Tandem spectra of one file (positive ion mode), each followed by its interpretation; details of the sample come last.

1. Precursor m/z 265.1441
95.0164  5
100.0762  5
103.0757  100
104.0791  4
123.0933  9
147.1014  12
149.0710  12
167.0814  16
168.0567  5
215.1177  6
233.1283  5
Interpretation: The ion is C15H21O4+. RT 2.3 min.

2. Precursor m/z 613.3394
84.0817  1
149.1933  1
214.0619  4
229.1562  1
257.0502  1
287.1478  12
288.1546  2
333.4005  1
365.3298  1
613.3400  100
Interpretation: Best structure, with high confidence: HO-PEG13-OH, OCCOCCOCCOCCOCCOCCOCCOCCOCCOCCOCCOCCOCCO (C26H54O14, [M+Na]+). Class: Organooxygen compounds. This ion alone may not settle the call. RT 2.7 min.

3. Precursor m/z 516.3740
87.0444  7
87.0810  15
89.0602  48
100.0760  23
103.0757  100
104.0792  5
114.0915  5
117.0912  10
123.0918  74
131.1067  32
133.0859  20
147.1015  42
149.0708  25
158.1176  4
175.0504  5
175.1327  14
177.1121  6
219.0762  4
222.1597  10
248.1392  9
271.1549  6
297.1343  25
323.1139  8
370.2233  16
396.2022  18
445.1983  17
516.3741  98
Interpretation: The ion is C24H54NO10+. Class: Organooxygen compounds. RT 3.6 min.

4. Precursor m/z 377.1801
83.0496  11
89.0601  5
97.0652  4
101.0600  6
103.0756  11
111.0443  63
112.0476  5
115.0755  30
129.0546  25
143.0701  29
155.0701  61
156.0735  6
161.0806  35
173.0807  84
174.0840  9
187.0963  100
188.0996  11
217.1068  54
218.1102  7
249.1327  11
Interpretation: Likely formula C17H28O9 ([M+H]+, ion C17H29O9+). RT 3.8 min.

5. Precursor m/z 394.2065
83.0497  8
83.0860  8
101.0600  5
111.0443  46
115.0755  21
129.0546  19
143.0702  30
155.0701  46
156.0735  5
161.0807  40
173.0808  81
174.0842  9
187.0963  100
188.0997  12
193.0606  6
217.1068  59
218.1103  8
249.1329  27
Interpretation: Likely formula C17H28O9 ([M+NH4]+, ion C17H32NO9+). Class: Carboxylic acids and derivatives. RT 3.8 min.
Structure candidates for C17H28O9 [M+NH4]+, most likely first: COC(=O)CCCCC(=O)OCCOCCOC(=O)CCCCC(=O)O (in silico): 14% | none of these: 86%

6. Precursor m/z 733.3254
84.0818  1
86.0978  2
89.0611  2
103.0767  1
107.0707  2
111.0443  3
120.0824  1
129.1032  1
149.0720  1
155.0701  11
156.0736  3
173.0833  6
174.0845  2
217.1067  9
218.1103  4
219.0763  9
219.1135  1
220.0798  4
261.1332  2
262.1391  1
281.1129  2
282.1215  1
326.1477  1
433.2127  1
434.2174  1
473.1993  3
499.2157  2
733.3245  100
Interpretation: Ion C37H43F2N8O6+; neutral C37H42F2N8O6, RDBE 20; structure open. RT 4.2 min.

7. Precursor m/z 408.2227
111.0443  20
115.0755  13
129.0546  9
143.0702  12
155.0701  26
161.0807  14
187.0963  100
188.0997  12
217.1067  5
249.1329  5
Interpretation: Likely formula C18H30O9 ([M+NH4]+, ion C18H34NO9+). Class: Carboxylic acids and derivatives. RT 4.6 min.
Structure candidates for C18H30O9 [M+NH4]+, most likely first: COC(=O)CCCCC(=O)OCCOCCOC(=O)CCCCC(=O)OC (in silico): 16% | CCCC(C(=O)OC)C(=O)OCCOCCOC(=O)C(CCC)C(=O)OC: 5% | COC(=O)C(C(=O)OCCOCCOC(=O)C(C(=O)OC)C(C)C)C(C)C: 5% | none of these: 74%

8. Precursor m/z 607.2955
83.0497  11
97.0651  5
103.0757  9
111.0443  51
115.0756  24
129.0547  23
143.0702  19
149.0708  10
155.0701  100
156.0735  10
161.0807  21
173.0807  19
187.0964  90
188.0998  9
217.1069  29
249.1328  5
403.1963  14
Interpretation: Likely formula C28H46O14 ([M+H]+, ion C28H47O14+). Class: Carboxylic acids and derivatives. RT 5.3 min.
Structure candidates for C28H46O14 [M+H]+, most likely first: COC(=O)CCCCC(=O)OCCOCCOC(=O)CCCCC(=O)OCCOCCOC(=O)CCCCC(=O)OC (in silico): 12% | none of these: 88%

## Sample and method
Source: Homo sapiens
MS platform: Q Exactive
Study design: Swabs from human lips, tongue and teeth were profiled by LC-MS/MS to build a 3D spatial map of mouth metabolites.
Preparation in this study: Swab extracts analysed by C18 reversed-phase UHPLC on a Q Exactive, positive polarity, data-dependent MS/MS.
Method: C18 RP-UHPLC, Q Exactive, positive mode
Material: mouth swab
Project: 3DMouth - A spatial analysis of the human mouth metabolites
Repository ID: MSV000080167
